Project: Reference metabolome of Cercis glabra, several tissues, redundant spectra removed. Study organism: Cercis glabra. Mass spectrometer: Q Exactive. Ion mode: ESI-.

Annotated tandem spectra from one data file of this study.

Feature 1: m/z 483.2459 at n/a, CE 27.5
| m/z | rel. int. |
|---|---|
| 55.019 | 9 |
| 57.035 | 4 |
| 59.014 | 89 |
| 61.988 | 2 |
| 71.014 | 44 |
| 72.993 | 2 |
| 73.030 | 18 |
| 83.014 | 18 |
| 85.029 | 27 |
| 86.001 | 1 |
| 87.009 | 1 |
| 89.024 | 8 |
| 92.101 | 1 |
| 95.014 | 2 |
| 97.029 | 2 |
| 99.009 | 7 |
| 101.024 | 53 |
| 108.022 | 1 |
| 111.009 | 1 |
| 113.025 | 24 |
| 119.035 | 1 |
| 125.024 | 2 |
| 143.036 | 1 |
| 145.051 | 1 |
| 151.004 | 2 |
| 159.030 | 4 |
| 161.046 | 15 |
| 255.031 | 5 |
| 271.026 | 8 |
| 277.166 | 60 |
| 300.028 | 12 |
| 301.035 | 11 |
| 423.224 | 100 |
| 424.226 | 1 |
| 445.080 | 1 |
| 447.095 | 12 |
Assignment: C21H39O12-; most likely C19H36O10 as [M+CH3COO]-. No structure assigned. Class: Fatty Acyls. Confidence 0.93.
Peak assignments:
- 423.224 = C19H35O10- (loss of C2H4O2)
- 277.166 = C13H25O6-
- 161.046 = C6H9O5-
- 113.025 = C5H5O3-
- 101.024 = C4H5O3-
- 99.009 = C4H3O3-
- 89.024 = C3H5O3-
- 85.029 = C4H5O2-
- 83.014 = C4H3O2-
- 73.030 = C3H5O2-
- 71.014 = C3H3O2-
- 59.014 = C2H3O2-
- 55.019 = C3H3O-

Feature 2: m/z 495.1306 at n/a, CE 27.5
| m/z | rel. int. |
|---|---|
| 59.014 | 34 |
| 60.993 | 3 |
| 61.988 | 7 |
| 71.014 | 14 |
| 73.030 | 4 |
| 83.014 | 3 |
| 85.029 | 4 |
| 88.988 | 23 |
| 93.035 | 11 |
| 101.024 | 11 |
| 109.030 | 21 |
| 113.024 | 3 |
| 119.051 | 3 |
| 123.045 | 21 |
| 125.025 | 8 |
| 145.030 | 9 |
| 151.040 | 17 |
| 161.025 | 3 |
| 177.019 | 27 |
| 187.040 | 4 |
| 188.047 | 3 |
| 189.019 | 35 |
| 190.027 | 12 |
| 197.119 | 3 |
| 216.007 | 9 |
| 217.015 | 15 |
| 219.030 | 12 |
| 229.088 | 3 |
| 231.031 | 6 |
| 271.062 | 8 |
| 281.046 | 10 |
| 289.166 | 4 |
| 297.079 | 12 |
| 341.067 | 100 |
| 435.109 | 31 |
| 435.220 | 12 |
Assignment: The ion is C26H23O10-. Confidence 0.99.
Peak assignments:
- 435.109 = C24H19O8- (loss of C2H4O2)
- 341.067 = C18H13O7-
- 281.046 = C16H9O5-
- 271.062 = C15H11O5-
- 231.031 = C12H7O5-
- 219.030 = C11H7O5-
- 190.027 = C10H6O4-•
- 177.019 = C9H5O4-
- 151.040 = C8H7O3-
- 145.030 = C9H5O2-
- 125.025 = C6H5O3-
- 123.045 = C7H7O2-
- 109.030 = C6H5O2-
- 101.024 = C4H5O3-
- 93.035 = C6H5O-
- 88.988 = C2HO4-
- 71.014 = C3H3O2-
- 59.014 = C2H3O2-

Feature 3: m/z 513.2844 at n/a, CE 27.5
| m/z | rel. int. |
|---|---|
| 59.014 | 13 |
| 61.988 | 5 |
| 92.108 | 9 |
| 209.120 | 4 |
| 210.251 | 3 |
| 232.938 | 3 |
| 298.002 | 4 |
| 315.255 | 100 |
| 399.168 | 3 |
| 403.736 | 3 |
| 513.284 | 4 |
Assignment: Unassigned.

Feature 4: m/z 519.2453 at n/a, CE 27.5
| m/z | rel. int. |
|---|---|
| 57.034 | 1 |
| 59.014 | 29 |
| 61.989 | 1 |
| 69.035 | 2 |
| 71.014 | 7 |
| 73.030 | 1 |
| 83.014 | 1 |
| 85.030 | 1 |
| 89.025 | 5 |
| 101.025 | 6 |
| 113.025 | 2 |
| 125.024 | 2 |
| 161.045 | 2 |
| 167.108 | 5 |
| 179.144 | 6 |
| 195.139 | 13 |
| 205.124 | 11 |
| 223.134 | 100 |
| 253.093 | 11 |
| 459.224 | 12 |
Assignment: The ion is C24H39O12-. Confidence 0.98.
Peak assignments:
- 459.224 = C22H35O10- (loss of C2H4O2)
- 253.093 = C9H17O8-
- 223.134 = C13H19O3-
- 205.124 = C13H17O2-
- 195.139 = C12H19O2-
- 179.144 = C12H19O-
- 167.108 = C10H15O2-
- 101.025 = C4H5O3-
- 89.025 = C3H5O3-
- 71.014 = C3H3O2-
- 59.014 = C2H3O2-

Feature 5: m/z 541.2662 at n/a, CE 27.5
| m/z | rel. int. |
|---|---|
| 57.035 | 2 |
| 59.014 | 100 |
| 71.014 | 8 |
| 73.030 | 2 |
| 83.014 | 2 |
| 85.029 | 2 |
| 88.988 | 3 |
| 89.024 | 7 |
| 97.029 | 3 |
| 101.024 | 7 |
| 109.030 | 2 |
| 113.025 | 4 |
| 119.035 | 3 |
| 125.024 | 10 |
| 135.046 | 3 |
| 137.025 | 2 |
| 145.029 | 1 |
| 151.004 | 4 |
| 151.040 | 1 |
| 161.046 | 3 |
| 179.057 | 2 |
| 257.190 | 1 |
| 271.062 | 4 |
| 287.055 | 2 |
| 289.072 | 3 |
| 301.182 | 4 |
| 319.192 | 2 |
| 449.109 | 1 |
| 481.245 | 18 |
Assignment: The ion is C27H41O11-. Confidence 0.97.
Peak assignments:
- 481.245 = C25H37O9- (loss of C2H4O2)
- 271.062 = C15H11O5-
- 125.024 = C6H5O3-
- 101.024 = C4H5O3-
- 89.024 = C3H5O3-
- 71.014 = C3H3O2-
- 59.014 = C2H3O2-

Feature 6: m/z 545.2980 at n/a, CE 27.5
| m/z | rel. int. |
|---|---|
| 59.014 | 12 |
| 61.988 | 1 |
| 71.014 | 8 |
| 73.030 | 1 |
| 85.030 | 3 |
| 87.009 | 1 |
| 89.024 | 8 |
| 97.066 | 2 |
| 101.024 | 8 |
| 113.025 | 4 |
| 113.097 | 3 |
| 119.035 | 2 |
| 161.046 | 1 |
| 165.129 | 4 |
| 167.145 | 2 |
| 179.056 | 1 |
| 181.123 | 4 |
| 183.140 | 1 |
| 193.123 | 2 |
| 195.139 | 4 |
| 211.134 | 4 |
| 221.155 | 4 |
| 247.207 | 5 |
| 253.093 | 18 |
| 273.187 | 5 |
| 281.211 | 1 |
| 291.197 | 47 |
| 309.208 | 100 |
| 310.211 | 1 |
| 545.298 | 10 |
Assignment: C27H45O11-; most likely C27H46O11 as [M-H]-. No structure assigned. Confidence 0.95.
Peak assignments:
- 545.298 = C27H45O11- (precursor)
- 309.208 = C18H29O4-
- 291.197 = C18H27O3-
- 273.187 = C18H25O2-
- 253.093 = C9H17O8-
- 247.207 = C17H27O-
- 181.123 = C11H17O2-
- 101.024 = C4H5O3-
- 89.024 = C3H5O3-
- 71.014 = C3H3O2-
- 59.014 = C2H3O2-

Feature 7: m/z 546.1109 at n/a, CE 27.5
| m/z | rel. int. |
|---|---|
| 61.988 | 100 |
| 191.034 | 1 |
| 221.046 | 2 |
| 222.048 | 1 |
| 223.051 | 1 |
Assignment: Unassigned.

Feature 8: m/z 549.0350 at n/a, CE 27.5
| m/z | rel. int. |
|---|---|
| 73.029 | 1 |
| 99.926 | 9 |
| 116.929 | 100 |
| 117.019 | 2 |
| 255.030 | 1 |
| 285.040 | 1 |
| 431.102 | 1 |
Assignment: No annotation.

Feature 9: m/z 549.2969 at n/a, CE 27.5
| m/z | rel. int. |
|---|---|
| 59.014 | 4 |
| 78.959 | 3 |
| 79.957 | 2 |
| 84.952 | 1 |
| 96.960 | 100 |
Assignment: Unassigned.

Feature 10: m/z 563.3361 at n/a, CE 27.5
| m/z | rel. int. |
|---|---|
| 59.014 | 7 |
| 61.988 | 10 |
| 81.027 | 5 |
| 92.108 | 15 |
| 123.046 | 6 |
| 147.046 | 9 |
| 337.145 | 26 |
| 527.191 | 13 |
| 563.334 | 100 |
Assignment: Not annotated.

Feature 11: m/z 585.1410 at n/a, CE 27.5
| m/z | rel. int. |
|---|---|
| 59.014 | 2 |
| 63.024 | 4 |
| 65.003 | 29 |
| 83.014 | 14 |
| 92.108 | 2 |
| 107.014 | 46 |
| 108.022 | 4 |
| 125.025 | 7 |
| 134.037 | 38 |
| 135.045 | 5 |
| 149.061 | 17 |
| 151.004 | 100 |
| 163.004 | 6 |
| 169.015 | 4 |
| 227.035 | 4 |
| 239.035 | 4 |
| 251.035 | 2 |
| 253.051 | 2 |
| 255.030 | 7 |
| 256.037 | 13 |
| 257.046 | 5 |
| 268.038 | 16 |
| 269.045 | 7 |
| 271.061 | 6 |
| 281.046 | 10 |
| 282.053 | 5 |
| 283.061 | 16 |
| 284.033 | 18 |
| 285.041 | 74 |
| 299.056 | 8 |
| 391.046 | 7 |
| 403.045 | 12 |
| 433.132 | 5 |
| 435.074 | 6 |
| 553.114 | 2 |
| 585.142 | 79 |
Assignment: C32H25O11-; most likely C32H26O11 as [M-H]-. No structure assigned. Confidence 0.98.
Peak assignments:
- 585.142 = C32H25O11- (precursor)
- 435.074 = C23H15O9-
- 391.046 = C21H11O8-
- 299.056 = C16H11O6-
- 285.041 = C15H9O6-
- 284.033 = C15H8O6-•
- 283.061 = C16H11O5-
- 281.046 = C16H9O5-
- 271.061 = C15H11O5-
- 269.045 = C15H9O5-
- 268.038 = C15H8O5-•
- 257.046 = C14H9O5-
- 256.037 = C14H8O5-•
- 149.061 = C9H9O2-
- 135.045 = C8H7O2-
- 134.037 = C8H6O2-•
- 125.025 = C6H5O3-
- 83.014 = C4H3O2-
- 65.003 = C4HO-
- 63.024 = C5H3-

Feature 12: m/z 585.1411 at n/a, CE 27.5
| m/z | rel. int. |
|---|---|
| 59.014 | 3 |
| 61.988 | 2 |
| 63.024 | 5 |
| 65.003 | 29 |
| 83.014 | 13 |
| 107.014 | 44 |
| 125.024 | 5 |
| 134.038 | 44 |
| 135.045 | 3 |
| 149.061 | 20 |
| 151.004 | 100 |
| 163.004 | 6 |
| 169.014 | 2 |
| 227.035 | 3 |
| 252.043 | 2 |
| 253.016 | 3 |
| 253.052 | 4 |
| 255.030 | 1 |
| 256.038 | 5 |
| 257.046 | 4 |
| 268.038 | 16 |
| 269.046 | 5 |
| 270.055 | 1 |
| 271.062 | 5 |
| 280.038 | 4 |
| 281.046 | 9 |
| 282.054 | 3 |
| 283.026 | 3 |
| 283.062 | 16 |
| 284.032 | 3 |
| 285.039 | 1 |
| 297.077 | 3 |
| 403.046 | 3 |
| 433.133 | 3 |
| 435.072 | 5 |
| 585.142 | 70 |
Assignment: C32H25O11-; most likely C32H26O11 as [M-H]-. No structure assigned. Confidence 0.99.
Peak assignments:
- 585.142 = C32H25O11- (precursor)
- 435.072 = C23H15O9-
- 283.062 = C16H11O5-
- 281.046 = C16H9O5-
- 271.062 = C15H11O5-
- 269.046 = C15H9O5-
- 268.038 = C15H8O5-•
- 257.046 = C14H9O5-
- 149.061 = C9H9O2-
- 134.038 = C8H6O2-•
- 125.024 = C6H5O3-
- 83.014 = C4H3O2-
- 65.003 = C4HO-
- 63.024 = C5H3-

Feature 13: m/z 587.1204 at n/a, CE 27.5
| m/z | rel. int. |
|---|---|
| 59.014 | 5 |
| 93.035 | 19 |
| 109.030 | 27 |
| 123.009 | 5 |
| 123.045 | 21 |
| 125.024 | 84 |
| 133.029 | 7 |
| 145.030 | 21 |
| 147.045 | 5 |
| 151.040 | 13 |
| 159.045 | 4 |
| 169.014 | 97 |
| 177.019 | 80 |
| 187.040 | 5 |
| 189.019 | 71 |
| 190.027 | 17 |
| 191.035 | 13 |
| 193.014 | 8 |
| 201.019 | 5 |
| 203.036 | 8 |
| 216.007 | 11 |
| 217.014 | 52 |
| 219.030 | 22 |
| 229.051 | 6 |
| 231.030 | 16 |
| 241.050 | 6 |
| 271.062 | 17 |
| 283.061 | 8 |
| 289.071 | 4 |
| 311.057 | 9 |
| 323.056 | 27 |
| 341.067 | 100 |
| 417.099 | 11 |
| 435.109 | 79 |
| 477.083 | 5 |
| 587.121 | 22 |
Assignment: C31H23O12-; most likely C31H24O12 as [M-H]-. No structure assigned. Confidence 0.94.
Peak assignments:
- 587.121 = C31H23O12- (precursor)
- 477.083 = C25H17O10-
- 435.109 = C24H19O8-
- 417.099 = C24H17O7-
- 341.067 = C18H13O7-
- 323.056 = C18H11O6-
- 311.057 = C17H11O6-
- 289.071 = C15H13O6-
- 283.061 = C16H11O5-
- 271.062 = C15H11O5-
- 241.050 = C14H9O4-
- 231.030 = C12H7O5-
- 229.051 = C13H9O4-
- 219.030 = C11H7O5-
- 203.036 = C11H7O4-
- 193.014 = C9H5O5-
- 191.035 = C10H7O4-
- 190.027 = C10H6O4-•
- 187.040 = C11H7O3-
- 177.019 = C9H5O4-
- 169.014 = C7H5O5-
- 151.040 = C8H7O3-
- 147.045 = C9H7O2-
- 145.030 = C9H5O2-
- 133.029 = C8H5O2-
- 125.024 = C6H5O3-
- 123.045 = C7H7O2-
- 109.030 = C6H5O2-
- 93.035 = C6H5O-
- 59.014 = C2H3O2-

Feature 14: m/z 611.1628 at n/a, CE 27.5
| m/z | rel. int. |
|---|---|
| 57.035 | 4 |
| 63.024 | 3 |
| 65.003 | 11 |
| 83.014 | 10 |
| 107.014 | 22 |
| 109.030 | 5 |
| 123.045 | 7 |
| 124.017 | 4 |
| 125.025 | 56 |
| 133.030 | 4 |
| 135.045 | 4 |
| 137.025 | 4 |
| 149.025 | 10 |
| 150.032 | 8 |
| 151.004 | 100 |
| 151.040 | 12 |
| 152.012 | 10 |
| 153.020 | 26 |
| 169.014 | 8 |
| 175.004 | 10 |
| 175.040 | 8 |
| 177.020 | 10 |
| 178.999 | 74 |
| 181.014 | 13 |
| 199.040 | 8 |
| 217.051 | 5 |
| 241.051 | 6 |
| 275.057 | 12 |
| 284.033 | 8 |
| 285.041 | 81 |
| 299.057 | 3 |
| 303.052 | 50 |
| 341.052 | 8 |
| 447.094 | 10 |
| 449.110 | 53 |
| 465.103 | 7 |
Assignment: C27H31O16-; most likely C27H32O16 as [M-H]-. No structure assigned. Class: Flavonoids. Confidence 1.00.
Peak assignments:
- 465.103 = C21H21O12-
- 449.110 = C21H21O11-
- 447.094 = C21H19O11-
- 341.052 = C14H13O10-
- 303.052 = C15H11O7-
- 285.041 = C15H9O6-
- 275.057 = C14H11O6-
- 241.051 = C14H9O4-
- 217.051 = C12H9O4-
- 199.040 = C12H7O3-
- 181.014 = C8H5O5-
- 177.020 = C9H5O4-
- 175.040 = C10H7O3-
- 169.014 = C7H5O5-
- 153.020 = C7H5O4-
- 152.012 = C7H4O4-•
- 151.040 = C8H7O3-
- 149.025 = C8H5O3-
- 135.045 = C8H7O2-
- 133.030 = C8H5O2-
- 125.025 = C6H5O3-
- 123.045 = C7H7O2-
- 109.030 = C6H5O2-
- 83.014 = C4H3O2-
- 65.003 = C4HO-
- 57.035 = C3H5O-

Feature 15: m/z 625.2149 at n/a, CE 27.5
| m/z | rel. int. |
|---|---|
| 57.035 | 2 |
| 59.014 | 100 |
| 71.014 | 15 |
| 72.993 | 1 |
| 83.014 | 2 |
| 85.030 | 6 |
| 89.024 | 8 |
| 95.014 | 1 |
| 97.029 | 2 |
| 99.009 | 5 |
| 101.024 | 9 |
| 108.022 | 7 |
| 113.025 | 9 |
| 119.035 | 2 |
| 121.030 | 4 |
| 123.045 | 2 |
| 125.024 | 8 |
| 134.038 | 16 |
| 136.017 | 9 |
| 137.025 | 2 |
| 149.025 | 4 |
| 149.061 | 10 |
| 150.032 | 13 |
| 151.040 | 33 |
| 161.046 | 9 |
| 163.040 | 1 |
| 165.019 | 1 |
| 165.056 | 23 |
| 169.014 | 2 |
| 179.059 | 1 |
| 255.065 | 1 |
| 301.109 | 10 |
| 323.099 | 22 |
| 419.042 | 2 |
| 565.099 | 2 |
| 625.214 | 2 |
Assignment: C29H37O15-; most likely C29H38O15 as [M-H]-. No structure assigned. Confidence 0.99.
Peak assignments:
- 625.214 = C29H37O15- (precursor)
- 323.099 = C12H19O10-
- 301.109 = C17H17O5-
- 165.056 = C9H9O3-
- 161.046 = C6H9O5-
- 151.040 = C8H7O3-
- 150.032 = C8H6O3-•
- 149.061 = C9H9O2-
- 149.025 = C8H5O3-
- 134.038 = C8H6O2-•
- 125.024 = C6H5O3-
- 121.030 = C7H5O2-
- 113.025 = C5H5O3-
- 101.024 = C4H5O3-
- 99.009 = C4H3O3-
- 89.024 = C3H5O3-
- 85.030 = C4H5O2-
- 71.014 = C3H3O2-
- 59.014 = C2H3O2-
